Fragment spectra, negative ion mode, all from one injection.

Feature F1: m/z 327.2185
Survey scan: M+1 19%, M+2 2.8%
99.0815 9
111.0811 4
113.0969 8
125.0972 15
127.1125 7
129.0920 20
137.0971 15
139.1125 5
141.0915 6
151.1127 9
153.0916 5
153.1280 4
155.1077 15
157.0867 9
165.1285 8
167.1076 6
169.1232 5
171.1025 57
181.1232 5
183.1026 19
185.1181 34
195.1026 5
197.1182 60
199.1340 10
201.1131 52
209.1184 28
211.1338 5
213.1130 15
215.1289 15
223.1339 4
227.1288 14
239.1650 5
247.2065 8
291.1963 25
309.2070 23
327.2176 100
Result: Ion formula C18H31O5-; adduct and structure open. (p = 1.00). Retention time: 1.0 min. CE 30.

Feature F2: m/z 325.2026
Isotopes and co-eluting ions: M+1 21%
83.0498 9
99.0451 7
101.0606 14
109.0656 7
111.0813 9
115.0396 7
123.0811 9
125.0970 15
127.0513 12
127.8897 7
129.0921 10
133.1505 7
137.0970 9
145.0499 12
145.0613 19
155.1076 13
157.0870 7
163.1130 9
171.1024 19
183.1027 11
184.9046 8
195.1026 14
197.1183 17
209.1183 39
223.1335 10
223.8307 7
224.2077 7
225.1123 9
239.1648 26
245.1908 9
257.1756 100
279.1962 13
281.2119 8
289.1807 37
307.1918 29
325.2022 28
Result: Main product ions: 257.1756 C14H25O4-, 209.1183 C12H17O3-. Ion formula C18H29O5-; adduct and structure open. (p = 1.00). Retention time: 1.0 min. CE 30.

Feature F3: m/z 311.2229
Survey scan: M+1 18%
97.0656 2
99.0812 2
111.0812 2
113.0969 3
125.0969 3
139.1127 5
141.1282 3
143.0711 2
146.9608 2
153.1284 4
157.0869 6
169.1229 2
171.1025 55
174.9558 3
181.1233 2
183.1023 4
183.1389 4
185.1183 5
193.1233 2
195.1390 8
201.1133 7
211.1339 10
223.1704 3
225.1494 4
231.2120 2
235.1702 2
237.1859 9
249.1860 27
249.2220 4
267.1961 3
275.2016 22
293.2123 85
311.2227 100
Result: Fragment formulas: 293.2123 C18H29O3-, 171.1025 C9H15O3-. Ion formula C18H31O4-; adduct and structure open. (p = 1.00). Retention time: 1.1 min. CE 30.

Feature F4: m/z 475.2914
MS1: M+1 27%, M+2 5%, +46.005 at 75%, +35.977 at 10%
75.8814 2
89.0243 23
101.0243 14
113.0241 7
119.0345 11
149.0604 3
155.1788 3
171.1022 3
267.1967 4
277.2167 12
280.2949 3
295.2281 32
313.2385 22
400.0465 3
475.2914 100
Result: Peaks explained: 313.2385 C18H33O4-, 295.2281 C18H31O3-, 101.0243 C4H5O3-, 89.0243 C3H5O3-. Likely formula C24H44O9 ([M-H]-, ion C24H43O9-). (p = 0.98). Retention time: 1.1 min. CE 30.
Candidates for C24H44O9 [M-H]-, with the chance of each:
- 7% CCCCCC=CCC(OC1OC(CO)C(O)C(O)C1O)C(O)CCCCCCCC(=O)O (in silico)
- 3% CCCCCC=CCC(O)C(CCCCCCCC(=O)O)OC1OC(CO)C(O)C(O)C1O (in silico)
- 90% something else

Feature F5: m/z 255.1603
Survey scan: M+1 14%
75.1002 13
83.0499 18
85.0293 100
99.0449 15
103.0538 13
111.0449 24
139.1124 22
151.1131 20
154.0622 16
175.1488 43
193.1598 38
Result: Main product ions: 193.1598 C13H21O-, 175.1488 C13H19-, 111.0449 C6H7O2-, 85.0293 C4H5O2-. Likely formula C14H24O4 ([M-H]-, ion C14H23O4-). (p = 0.94). Retention time: 1.1 min. CE 30.

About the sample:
Organism or sample type: Helicoverpa armigera
MS platform: Thermo Fusion Tribrid Orbitrap
Method: negative mode
Material: whole larvae
Time: early response (0.5-6 h)
Medium: artificial diet
Treatment: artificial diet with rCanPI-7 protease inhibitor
Sample: sample source: Early
Study: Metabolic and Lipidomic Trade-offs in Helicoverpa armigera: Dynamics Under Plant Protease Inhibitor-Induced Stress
